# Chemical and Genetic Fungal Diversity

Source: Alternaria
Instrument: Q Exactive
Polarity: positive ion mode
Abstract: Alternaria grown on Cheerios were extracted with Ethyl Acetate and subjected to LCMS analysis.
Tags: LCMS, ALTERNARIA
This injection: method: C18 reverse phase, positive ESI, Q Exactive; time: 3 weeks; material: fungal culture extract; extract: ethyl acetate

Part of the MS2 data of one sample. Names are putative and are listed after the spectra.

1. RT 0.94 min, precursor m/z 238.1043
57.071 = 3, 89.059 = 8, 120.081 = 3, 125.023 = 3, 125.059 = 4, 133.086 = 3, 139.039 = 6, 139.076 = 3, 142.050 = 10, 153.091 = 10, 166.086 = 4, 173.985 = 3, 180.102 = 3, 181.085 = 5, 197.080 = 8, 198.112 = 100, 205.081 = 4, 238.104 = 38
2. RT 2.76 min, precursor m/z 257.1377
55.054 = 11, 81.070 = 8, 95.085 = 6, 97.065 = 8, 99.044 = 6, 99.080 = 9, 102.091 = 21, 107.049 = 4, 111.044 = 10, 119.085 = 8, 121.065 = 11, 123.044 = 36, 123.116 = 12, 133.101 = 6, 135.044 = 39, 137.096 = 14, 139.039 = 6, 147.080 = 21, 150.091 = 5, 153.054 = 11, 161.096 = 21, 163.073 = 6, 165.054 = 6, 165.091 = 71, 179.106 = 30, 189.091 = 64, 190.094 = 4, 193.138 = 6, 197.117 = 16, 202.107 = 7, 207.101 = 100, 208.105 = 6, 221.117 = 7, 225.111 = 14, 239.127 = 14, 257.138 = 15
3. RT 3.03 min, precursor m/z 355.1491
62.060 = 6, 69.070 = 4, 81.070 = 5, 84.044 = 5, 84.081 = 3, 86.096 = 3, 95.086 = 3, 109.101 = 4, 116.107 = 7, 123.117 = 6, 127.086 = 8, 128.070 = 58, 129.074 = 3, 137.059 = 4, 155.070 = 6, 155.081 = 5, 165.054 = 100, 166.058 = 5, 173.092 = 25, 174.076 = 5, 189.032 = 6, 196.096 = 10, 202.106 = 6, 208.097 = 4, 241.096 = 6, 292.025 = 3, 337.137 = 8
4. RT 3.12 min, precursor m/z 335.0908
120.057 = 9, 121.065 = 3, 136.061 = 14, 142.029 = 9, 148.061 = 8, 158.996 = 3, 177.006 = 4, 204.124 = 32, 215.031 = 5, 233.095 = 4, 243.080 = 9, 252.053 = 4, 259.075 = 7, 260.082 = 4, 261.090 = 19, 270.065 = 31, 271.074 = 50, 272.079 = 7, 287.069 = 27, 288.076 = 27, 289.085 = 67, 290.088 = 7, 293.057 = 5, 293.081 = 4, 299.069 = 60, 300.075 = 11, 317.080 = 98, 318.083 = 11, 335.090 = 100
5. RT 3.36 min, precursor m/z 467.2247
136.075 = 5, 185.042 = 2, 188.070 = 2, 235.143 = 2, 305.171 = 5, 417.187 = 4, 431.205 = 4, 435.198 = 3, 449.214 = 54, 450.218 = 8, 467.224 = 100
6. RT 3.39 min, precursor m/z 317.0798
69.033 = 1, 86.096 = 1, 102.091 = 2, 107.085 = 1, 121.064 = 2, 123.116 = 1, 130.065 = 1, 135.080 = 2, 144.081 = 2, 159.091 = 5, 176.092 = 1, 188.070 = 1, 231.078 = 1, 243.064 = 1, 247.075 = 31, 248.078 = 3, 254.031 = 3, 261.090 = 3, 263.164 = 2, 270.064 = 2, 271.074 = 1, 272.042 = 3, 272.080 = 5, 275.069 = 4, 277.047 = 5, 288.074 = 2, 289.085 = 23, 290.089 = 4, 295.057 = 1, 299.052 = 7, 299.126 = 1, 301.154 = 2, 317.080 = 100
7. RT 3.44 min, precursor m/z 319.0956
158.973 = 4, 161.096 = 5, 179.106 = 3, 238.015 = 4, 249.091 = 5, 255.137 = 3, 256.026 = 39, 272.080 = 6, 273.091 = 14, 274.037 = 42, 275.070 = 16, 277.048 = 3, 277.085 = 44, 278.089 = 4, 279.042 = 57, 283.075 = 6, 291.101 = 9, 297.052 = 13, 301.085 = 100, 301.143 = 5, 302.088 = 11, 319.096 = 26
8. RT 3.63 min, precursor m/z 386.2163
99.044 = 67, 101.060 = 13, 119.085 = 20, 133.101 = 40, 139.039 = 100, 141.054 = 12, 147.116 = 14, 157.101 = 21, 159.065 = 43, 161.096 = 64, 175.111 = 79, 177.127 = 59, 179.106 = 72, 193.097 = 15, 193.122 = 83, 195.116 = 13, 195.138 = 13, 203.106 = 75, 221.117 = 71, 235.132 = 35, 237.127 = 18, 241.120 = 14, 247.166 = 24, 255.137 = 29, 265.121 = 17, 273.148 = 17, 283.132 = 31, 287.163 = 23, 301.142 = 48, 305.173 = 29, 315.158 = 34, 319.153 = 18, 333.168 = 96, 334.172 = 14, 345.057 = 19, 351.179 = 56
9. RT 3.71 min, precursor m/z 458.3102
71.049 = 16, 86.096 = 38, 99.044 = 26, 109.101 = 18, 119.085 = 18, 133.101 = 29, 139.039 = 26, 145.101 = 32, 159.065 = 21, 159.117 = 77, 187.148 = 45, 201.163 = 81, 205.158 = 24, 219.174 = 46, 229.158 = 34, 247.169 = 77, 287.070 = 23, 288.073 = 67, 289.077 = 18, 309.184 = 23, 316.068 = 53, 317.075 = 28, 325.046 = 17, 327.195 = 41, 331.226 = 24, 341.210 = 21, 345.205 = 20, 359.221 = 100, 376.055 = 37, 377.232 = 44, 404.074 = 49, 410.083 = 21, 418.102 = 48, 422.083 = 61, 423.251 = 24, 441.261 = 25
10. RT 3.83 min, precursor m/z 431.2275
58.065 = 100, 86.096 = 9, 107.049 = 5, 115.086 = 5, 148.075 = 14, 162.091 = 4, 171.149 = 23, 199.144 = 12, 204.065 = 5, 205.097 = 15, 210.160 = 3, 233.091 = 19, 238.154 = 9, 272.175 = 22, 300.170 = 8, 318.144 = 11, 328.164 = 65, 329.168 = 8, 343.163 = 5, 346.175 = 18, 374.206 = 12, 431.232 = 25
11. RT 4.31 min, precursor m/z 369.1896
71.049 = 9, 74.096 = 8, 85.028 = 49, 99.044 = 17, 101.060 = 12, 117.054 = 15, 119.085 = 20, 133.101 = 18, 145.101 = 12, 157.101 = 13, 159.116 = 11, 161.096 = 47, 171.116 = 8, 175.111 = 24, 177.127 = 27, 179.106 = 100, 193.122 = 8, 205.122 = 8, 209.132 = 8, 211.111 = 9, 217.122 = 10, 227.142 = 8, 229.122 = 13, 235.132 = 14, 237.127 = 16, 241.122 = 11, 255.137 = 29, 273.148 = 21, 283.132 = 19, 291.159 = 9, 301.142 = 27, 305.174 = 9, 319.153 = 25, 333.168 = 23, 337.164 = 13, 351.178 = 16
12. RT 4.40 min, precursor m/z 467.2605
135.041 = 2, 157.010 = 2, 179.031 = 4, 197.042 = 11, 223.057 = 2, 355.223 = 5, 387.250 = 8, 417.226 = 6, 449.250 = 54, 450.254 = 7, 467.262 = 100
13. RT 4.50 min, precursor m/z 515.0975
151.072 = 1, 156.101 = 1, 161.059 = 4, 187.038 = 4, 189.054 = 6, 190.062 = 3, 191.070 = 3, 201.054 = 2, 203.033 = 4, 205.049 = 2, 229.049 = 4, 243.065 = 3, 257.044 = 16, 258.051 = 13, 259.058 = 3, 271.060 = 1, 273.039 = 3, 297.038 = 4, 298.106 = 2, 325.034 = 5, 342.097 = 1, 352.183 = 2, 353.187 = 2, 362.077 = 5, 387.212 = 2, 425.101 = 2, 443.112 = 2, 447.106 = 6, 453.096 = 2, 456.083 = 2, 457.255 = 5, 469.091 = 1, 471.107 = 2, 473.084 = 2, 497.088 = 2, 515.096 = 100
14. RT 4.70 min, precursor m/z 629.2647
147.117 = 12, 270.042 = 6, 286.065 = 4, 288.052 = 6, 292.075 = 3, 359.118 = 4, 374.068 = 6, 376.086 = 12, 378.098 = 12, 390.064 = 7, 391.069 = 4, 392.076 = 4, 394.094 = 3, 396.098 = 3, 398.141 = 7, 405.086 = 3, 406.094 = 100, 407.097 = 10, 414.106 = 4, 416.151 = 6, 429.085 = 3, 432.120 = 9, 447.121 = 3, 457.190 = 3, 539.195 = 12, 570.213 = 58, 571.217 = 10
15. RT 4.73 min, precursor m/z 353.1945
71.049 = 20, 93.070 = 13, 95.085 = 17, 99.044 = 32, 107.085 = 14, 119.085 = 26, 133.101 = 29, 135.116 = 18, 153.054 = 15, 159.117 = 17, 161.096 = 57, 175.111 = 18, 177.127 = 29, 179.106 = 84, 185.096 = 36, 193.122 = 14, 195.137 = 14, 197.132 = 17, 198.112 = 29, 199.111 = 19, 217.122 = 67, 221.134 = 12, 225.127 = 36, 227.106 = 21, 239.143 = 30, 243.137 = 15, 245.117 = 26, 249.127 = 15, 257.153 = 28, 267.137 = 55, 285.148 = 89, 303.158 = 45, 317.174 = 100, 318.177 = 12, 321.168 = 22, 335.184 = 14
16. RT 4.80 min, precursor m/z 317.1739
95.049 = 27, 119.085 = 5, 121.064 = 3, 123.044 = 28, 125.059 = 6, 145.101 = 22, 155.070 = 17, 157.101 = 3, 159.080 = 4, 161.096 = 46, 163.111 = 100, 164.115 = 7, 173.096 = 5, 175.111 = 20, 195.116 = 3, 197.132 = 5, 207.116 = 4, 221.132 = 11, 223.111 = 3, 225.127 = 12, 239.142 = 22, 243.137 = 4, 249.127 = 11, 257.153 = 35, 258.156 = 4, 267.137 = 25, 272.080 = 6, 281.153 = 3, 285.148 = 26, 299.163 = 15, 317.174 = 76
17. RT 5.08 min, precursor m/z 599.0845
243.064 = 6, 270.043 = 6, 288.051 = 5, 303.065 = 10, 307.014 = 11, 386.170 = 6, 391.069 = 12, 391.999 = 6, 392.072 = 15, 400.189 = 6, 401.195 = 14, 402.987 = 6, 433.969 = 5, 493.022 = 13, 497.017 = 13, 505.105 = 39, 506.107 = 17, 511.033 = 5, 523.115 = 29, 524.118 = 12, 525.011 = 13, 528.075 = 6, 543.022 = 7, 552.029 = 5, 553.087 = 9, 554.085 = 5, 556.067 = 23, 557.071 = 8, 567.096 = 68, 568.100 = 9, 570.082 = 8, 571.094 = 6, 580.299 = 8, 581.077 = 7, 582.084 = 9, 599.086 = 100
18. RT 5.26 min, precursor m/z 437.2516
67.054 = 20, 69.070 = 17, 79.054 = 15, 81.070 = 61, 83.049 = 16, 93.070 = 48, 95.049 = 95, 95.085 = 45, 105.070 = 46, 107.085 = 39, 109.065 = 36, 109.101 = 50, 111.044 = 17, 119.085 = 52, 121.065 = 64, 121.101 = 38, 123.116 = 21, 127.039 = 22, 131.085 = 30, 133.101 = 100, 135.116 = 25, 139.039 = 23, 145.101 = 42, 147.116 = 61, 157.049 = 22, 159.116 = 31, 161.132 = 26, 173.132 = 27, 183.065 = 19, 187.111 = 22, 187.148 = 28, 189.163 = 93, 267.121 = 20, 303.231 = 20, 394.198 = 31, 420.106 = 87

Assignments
1 (238.1043): Composition C10H17NNaO4+; not identified further. This ion alone may not settle the call.
Peak assignments: 238.104 C10H17NNaO4+ (precursor); 198.112 C10H16NO3+ loss of HNaO; 197.080 C10H13O4+ loss of H4NNa; 181.085 C10H13O3+ loss of H4NNaO; 153.091 C9H13O2+ loss of CH4NNaO2; 142.050 C6H8NO3+ loss of C4H9NaO; 139.039 C7H7O3+ loss of C3H10NNaO; 125.059 C7H9O2+; 89.059 C4H9O2+
2 (257.1377): Composition C13H21O5+; not identified further.
Peak assignments: 257.138 C13H21O5+ (precursor); 239.127 C13H19O4+ loss of H2O; 225.111 C12H17O4+ loss of CH4O; 221.117 C13H17O3+ loss of 2 H2O; 207.101 C12H15O3+ loss of CH6O2; 197.117 C11H17O3+ loss of C2H4O2; 189.091 C12H13O2+ loss of CH8O3; 179.106 C11H15O2+ loss of C2H6O3; 165.091 C10H13O2+ loss of C3H8O3; 161.096 C11H13O+ loss of C2H8O4; 153.054 C8H9O3+; 147.080 C10H11O+; 139.039 C7H7O3+; 137.096 C9H13O+; 135.044 C8H7O2+; 133.101 C10H13+; 123.116 C9H15+; 123.044 C7H7O2+; 121.065 C8H9O+; 119.085 C9H11+; 111.044 C6H7O2+; 99.080 C6H11O+; 99.044 C5H7O2+; 97.065 C6H9O+; 95.085 C7H11+; 81.070 C6H9+; 55.054 C4H7+
3 (355.1491): Likely formula C16H22N2O7 ([M+H]+, ion C16H23N2O7+).
Ranked candidates for C16H22N2O7 [M+H]+: 0.11 COc1cc(OC)cc(C(=O)NC(CCC(=O)NCCO)C(=O)O)c1 (in silico); 0.89 other
Peak assignments: 241.096 C14H13N2O2+; 202.106 C9H16NO4+; 196.096 C10H14NO3+; 174.076 C7H12NO4+; 173.092 C7H13N2O3+; 165.054 C9H9O3+; 155.081 C7H11N2O2+; 155.070 C8H11O3+; 128.070 C6H10NO2+; 127.086 C6H11N2O+; 123.117 C9H15+; 116.107 C6H14NO+; 84.044 C4H6NO+; 81.070 C6H9+; 62.060 C2H8NO+
4 (335.0908): Composition C20H15O5+; not identified further.
Peak assignments: 335.090 C20H15O5+ (precursor); 317.080 C20H13O4+ loss of H2O; 299.069 C20H11O3+ loss of 2 H2O; 289.085 C19H13O3+ loss of CH2O2; 288.076 C19H12O3+•; 287.069 C19H11O3+ loss of CH4O2; 271.074 C19H11O2+ loss of CH2O2 + H2O; 261.090 C18H13O2+ loss of C2H2O3; 259.075 C18H11O2+ loss of C2H4O3; 243.080 C18H11O+ loss of C2H4O4
5 (467.2247): Likely formula C22H36O9 ([M+Na]+, ion C22H36NaO9+).
Peak assignments: 467.224 C22H36NaO9+ (precursor); 449.214 C22H34NaO8+ loss of H2O; 435.198 C21H32NaO8+ loss of CH4O; 305.171 C16H26NaO4+; 185.042 C6H10NaO5+
6 (317.0798): Composition C20H13O4+; not identified further.
Peak assignments: 317.080 C20H13O4+ (precursor); 289.085 C19H13O3+ loss of CO; 275.069 C18H11O3+ loss of C2H2O; 271.074 C19H11O2+ loss of CH2O2; 261.090 C18H13O2+ loss of C2O2; 247.075 C17H11O2+ loss of C3H2O2
7 (319.0956): Composition C20H15O4+; not identified further.
Peak assignments: 319.096 C20H15O4+ (precursor); 301.085 C20H13O3+ loss of H2O; 291.101 C19H15O3+ loss of CO; 283.075 C20H11O2+ loss of 2 H2O; 277.085 C18H13O3+ loss of C2H2O; 275.070 C18H11O3+ loss of C2H4O; 273.091 C19H13O2+ loss of CH2O2; 249.091 C17H13O2+ loss of C3H2O2
8 (386.2163): Likely formula C19H28O7 ([M+NH4]+, ion C19H32NO7+).
Peak assignments: 351.179 C19H27O6+ loss of H2O + NH3; 333.168 C19H25O5+ loss of 2 H2O + NH3; 319.153 C18H23O5+ loss of CH9NO2; 315.158 C19H23O4+ loss of H9NO3; 305.173 C18H25O4+ loss of CH7NO3; 301.142 C18H21O4+ loss of CH11NO3; 287.163 C18H23O3+ loss of CH9NO4; 283.132 C18H19O3+; 273.148 C17H21O3+; 255.137 C17H19O2+; 237.127 C17H17O+; 235.132 C14H19O3+; 221.117 C13H17O3+; 203.106 C13H15O2+; 195.138 C12H19O2+; 195.116 C15H15+; 193.122 C12H17O2+; 179.106 C11H15O2+; 177.127 C12H17O+; 175.111 C12H15O+; 161.096 C11H13O+; 159.065 C7H11O4+; 157.101 C12H13+; 147.116 C11H15+; 141.054 C7H9O3+; 139.039 C7H7O3+; 133.101 C10H13+; 119.085 C9H11+; 101.060 C5H9O2+; 99.044 C5H7O2+
9 (458.3102): Composition C24H44NO7+; not identified further.
Peak assignments: 377.232 C22H33O5+ loss of C2H11NO2; 359.221 C22H31O4+ loss of C2H13NO3; 345.205 C21H29O4+; 341.210 C22H29O3+; 331.226 C21H31O3+; 327.195 C21H27O3+; 247.169 C16H23O2+; 229.158 C16H21O+; 219.174 C15H23O+; 205.158 C14H21O+; 201.163 C15H21+; 187.148 C14H19+; 159.117 C12H15+; 159.065 C7H11O4+; 145.101 C11H13+; 139.039 C7H7O3+; 133.101 C10H13+; 119.085 C9H11+; 109.101 C8H13+; 99.044 C5H7O2+; 71.049 C4H7O+
10 (431.2275): Level 3: related to the [M+H]+ ion of Tentoxin, CC(C)CC1NC(=O)C(C)N(C)C(=O)CNC(=O)C(=Cc2ccccc2)N(C)C1=O, with +O (+15.9949 Da). 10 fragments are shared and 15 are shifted. That gives C22H30N4O5 ([M+H]+). Reads as an extra oxygen (hydroxylated or oxidized form). The link is tentative.
Peak assignments: 431.232 C22H31N4O5+ (precursor); 374.206 C20H28N3O4+ loss of C2H3NO; 346.175 C18H24N3O4+ loss of C4H7NO; 343.163 C19H23N2O4+ loss of C3H8N2O; 328.164 C18H22N3O3+; 318.144 C16H20N3O4+; 300.170 C17H22N3O2+; 272.175 C16H22N3O+; 238.154 C12H20N3O2+; 233.091 C12H13N2O3+; 210.160 C11H20N3O+; 205.097 C11H13N2O2+; 204.065 C11H10NO3+; 199.144 C10H19N2O2+; 171.149 C9H19N2O+; 162.091 C10H12NO+; 148.075 C9H10NO+; 115.086 C5H11N2O+; 86.096 C5H12N+; 58.065 C3H8N+
11 (369.1896): Best ion formula, uncertain: C19H29O7+. This ion alone may not settle the call.
Peak assignments: 351.178 C19H27O6+ loss of H2O; 337.164 C18H25O6+ loss of CH4O; 333.168 C19H25O5+ loss of 2 H2O; 319.153 C18H23O5+ loss of CH6O2; 305.174 C18H25O4+ loss of CH2O2 + H2O; 301.142 C18H21O4+ loss of CH8O3; 291.159 C17H23O4+ loss of C2H6O3; 283.132 C18H19O3+ loss of CH10O4; 273.148 C17H21O3+ loss of C2H8O4; 255.137 C17H19O2+; 241.122 C16H17O2+; 237.127 C17H17O+; 235.132 C14H19O3+; 227.142 C16H19O+; 217.122 C14H17O2+; 209.132 C16H17+; 205.122 C13H17O2+; 193.122 C12H17O2+; 179.106 C11H15O2+; 177.127 C12H17O+; 175.111 C12H15O+; 171.116 C13H15+; 161.096 C11H13O+; 159.116 C12H15+; 157.101 C12H13+; 145.101 C11H13+; 133.101 C10H13+; 119.085 C9H11+; 117.054 C5H9O3+; 101.060 C5H9O2+; 99.044 C5H7O2+; 85.028 C4H5O2+; 71.049 C4H7O+
12 (467.2605): Likely formula C23H40O8 ([M+Na]+, ion C23H40NaO8+).
Peak assignments: 467.262 C23H40NaO8+ (precursor); 449.250 C23H38NaO7+ loss of H2O; 387.250 C22H36NaO4+ loss of CH4O4; 197.042 C7H10NaO5+; 179.031 C7H8NaO4+; 135.041 C6H8NaO2+
13 (515.0975): Composition C28H19O10+; not identified further.
Peak assignments: 515.096 C28H19O10+ (precursor); 473.084 C26H17O9+ loss of C2H2O; 471.107 C27H19O8+ loss of CO2; 469.091 C27H17O8+ loss of CH2O2; 456.083 C26H16O8+•; 453.096 C27H17O7+ loss of CH2O3; 443.112 C26H19O7+ loss of C2O3; 425.101 C26H17O6+ loss of C2H2O4; 362.077 C21H14O6+•; 325.034 C17H9O7+; 297.038 C16H9O6+; 273.039 C14H9O6+; 271.060 C15H11O5+; 258.051 C14H10O5+•; 257.044 C14H9O5+; 243.065 C14H11O4+; 229.049 C13H9O4+; 205.049 C11H9O4+; 203.033 C11H7O4+; 201.054 C12H9O3+; 190.062 C11H10O3+•; 189.054 C11H9O3+; 187.038 C11H7O3+; 161.059 C10H9O2+
14 (629.2647): Not annotated.
15 (353.1945): Composition C19H29O6+; not identified further.
Peak assignments: 335.184 C19H27O5+ loss of H2O; 321.168 C18H25O5+ loss of CH4O; 317.174 C19H25O4+ loss of 2 H2O; 303.158 C18H23O4+ loss of CH6O2; 285.148 C18H21O3+ loss of CH8O3; 267.137 C18H19O2+ loss of CH10O4; 257.153 C17H21O2+ loss of C2H8O4; 249.127 C18H17O+; 243.137 C16H19O2+; 239.143 C17H19O+; 225.127 C16H17O+; 217.122 C14H17O2+; 195.137 C12H19O2+; 193.122 C12H17O2+; 185.096 C13H13O+; 179.106 C11H15O2+; 177.127 C12H17O+; 175.111 C12H15O+; 161.096 C11H13O+; 159.117 C12H15+; 153.054 C8H9O3+; 135.116 C10H15+; 133.101 C10H13+; 119.085 C9H11+; 107.085 C8H11+; 99.044 C5H7O2+; 95.085 C7H11+; 93.070 C7H9+; 71.049 C4H7O+
16 (317.1739): Composition C19H25O4+; not identified further.
Peak assignments: 317.174 C19H25O4+ (precursor); 299.163 C19H23O3+ loss of H2O; 285.148 C18H21O3+ loss of CH4O; 267.137 C18H19O2+ loss of CH6O2; 257.153 C17H21O2+ loss of C2H4O2; 249.127 C18H17O+ loss of CH8O3; 239.142 C17H19O+ loss of C2H6O3; 225.127 C16H17O+ loss of C3H8O3; 221.132 C17H17+ loss of C2H8O4; 207.116 C16H15+; 197.132 C15H17+; 175.111 C12H15O+; 173.096 C12H13O+; 163.111 C11H15O+; 161.096 C11H13O+; 155.070 C8H11O3+; 145.101 C11H13+; 125.059 C7H9O2+; 123.044 C7H7O2+; 119.085 C9H11+; 95.049 C6H7O+
17 (599.0845): C17H19F3N8O11P+ fits the precursor and fragments; [M+H]+ of C17H18F3N8O11P. Structure not assigned.
Peak assignments: 599.086 C17H19F3N8O11P+ (precursor); 582.084 C17H18F3N8O10P+•; 570.082 C16H18F3N8O10P+•; 554.085 C16H19F2N7O11P+ loss of CFN; 543.022 C13H11F3N8O11P+ loss of C4H8; 525.011 C13H9F3N8O10P+ loss of C4H10O; 497.017 C12H9F3N8O9P+
18 (437.2516): Formula only (level 4): C24H36O7, [M+H]+.
Peak assignments: 394.198 C21H30O7+•; 303.231 C20H31O2+; 189.163 C14H21+; 187.148 C14H19+; 187.111 C13H15O+; 183.065 C9H11O4+; 173.132 C13H17+; 161.132 C12H17+; 159.116 C12H15+; 157.049 C7H9O4+; 147.116 C11H15+; 145.101 C11H13+; 139.039 C7H7O3+; 135.116 C10H15+; 133.101 C10H13+; 131.085 C10H11+; 127.039 C6H7O3+; 123.116 C9H15+; 121.065 C8H9O+; 119.085 C9H11+; 111.044 C6H7O2+; 109.101 C8H13+; 109.065 C7H9O+; 107.085 C8H11+; 105.070 C8H9+; 95.085 C7H11+; 95.049 C6H7O+; 93.070 C7H9+; 83.049 C5H7O+; 81.070 C6H9+; 79.054 C6H7+; 69.070 C5H9+; 67.054 C5H7+
